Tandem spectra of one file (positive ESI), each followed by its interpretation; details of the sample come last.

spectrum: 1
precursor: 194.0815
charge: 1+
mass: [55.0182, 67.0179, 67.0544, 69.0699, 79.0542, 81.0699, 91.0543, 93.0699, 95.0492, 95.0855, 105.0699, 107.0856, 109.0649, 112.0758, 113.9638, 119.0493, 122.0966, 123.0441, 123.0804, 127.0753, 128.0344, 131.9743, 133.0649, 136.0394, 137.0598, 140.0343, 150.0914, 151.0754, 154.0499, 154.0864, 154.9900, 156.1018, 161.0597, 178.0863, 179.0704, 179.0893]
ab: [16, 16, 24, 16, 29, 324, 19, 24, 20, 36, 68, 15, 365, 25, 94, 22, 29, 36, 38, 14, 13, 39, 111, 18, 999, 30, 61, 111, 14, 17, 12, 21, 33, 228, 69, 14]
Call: Ion formula C10H12NO3+; adduct and structure open. (p = 0.96). tR 4.6 min.

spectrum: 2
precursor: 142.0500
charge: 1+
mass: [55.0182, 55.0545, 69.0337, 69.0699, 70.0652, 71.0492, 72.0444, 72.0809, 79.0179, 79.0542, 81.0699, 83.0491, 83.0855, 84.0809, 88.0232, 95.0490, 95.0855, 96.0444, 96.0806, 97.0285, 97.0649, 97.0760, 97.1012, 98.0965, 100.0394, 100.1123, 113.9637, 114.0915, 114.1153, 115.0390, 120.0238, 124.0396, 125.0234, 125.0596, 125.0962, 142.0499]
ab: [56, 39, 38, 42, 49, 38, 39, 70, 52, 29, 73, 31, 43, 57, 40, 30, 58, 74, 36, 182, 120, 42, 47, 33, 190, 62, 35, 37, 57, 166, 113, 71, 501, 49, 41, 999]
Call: Ion formula C6H8NO3+; adduct and structure open. (p = 0.99). tR 4.8 min.

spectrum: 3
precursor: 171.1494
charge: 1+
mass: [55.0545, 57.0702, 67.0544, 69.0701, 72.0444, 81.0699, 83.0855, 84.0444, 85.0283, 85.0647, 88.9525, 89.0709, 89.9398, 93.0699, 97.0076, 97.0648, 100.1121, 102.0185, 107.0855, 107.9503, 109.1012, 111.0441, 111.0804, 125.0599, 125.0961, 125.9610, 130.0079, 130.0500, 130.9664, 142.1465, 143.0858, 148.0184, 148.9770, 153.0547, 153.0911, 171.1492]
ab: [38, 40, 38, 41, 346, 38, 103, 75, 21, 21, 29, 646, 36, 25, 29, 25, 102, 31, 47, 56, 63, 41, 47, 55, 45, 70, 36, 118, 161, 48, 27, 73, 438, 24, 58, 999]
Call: Ion formula C9H19N2O+; adduct and structure open. (p = 0.96). tR 4.9 min.
Ranked candidates for C9H18N2O [M+H]+: 3-Cyclohexyl-1,1-dimethylurea, CN(C)C(=O)NC1CCCCC1: 0.18; not listed: 0.82

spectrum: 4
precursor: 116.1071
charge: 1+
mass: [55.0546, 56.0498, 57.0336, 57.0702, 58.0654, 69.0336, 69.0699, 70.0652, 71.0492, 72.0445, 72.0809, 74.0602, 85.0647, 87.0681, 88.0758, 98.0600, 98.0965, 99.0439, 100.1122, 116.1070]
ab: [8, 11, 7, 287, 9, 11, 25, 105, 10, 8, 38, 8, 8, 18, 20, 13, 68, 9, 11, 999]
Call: Ion formula C6H14NO+; adduct and structure open. (p = 1.00). tR 4.9 min.

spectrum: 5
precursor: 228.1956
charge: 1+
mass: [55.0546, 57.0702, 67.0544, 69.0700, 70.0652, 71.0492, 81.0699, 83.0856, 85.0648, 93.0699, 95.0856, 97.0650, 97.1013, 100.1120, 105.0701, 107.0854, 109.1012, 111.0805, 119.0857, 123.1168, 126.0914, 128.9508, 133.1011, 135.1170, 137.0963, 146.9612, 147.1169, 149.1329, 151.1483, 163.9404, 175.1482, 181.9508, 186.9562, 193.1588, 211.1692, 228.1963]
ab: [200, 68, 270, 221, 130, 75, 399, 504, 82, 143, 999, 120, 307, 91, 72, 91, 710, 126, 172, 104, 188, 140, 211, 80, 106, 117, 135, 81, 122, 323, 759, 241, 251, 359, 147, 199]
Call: Ion formula C13H26NO2+; adduct and structure open. (p = 1.00). tR 4.9 min.

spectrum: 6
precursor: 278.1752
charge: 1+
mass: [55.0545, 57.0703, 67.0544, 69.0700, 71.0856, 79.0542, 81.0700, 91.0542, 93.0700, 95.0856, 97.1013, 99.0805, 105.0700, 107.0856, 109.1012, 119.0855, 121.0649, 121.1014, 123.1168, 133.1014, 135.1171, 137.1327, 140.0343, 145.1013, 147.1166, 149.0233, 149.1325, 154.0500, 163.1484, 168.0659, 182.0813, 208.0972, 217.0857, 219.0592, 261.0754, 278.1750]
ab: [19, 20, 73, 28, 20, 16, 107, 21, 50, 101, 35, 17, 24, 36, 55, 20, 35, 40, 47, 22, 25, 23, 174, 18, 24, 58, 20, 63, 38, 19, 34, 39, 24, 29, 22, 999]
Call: Main product ions: 140.0343 C6H6NO3+, 95.0856 C7H11+, 81.0700 C6H9+, 67.0544 C5H7+. Ion C16H24NO3+, likely [M+H]+ of C16H23NO3; structure open. (p = 0.99). tR 4.9 min.
Ranked candidates for C16H23NO3 [M+H]+: Cordypyridone B, C=CC1(C)CC(C)CC(C)C1c1c(O)ccn(O)c1=O: 0.18; CC1CC(C)C2c3c(ccn(O)c3=O)OC(C)C2(C)C1: 0.08; Asperpyridone A, COn1ccc2c(c1=O)C1C(C)CC(C)CC1C(C)O2: 0.04; Hypocrellutin A, CC1CC(C)C2c3c(ccn(O)c3=O)OC(C)(C1)C2C: 0.04; Methyl pyridoxatin, C=CC1CC(C)CC(C)C1c1c(O)ccn(OC)c1=O: 0.03; not listed: 0.63

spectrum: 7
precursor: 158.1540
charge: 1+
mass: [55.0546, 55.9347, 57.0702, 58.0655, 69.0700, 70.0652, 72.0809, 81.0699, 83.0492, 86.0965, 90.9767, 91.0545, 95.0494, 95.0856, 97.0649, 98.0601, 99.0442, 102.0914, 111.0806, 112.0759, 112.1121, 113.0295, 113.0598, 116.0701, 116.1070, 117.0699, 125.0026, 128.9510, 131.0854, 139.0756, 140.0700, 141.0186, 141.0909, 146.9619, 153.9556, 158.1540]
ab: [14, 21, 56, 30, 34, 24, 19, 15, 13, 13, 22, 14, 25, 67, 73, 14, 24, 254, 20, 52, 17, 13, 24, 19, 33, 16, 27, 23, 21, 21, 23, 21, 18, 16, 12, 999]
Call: Ion C9H20NO+, likely [M+H]+ of C9H19NO; structure open. (p = 0.91). tR 5.0 min.

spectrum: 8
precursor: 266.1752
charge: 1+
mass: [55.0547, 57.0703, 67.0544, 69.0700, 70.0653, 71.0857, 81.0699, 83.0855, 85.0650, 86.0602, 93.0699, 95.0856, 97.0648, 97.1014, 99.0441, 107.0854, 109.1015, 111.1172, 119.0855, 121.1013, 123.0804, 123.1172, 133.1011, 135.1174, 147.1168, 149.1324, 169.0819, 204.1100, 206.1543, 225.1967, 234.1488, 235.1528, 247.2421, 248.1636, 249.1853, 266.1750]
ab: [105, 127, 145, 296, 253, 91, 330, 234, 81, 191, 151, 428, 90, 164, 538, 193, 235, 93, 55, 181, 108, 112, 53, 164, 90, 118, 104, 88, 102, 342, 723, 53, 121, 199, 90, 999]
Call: Main product ions: 234.1488 C14H20NO2+, 99.0441 C5H7O2+, 95.0856 C7H11+. Ion formula C15H24NO3+; adduct and structure open. (p = 1.00). tR 5.0 min.

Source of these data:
Instrument: Q Exactive
Run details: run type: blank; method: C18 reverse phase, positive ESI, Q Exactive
Project: Chemical and Genetic Fungal Diversity
Tags: LCMS, ALTERNARIA
